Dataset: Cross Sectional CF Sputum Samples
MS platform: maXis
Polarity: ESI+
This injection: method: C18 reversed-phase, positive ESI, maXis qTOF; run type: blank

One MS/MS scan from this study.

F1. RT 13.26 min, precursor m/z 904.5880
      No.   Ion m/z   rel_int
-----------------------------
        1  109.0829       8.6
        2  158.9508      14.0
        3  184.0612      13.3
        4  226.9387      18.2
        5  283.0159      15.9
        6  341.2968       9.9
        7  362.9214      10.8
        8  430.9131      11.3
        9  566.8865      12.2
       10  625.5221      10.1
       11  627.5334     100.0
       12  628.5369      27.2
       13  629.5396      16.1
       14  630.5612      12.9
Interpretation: PI 38:4, C47H83O13P, [M+NH4]+; phosphatidylinositol by its class-specific fragments. Only the total of carbons and double bonds is known.
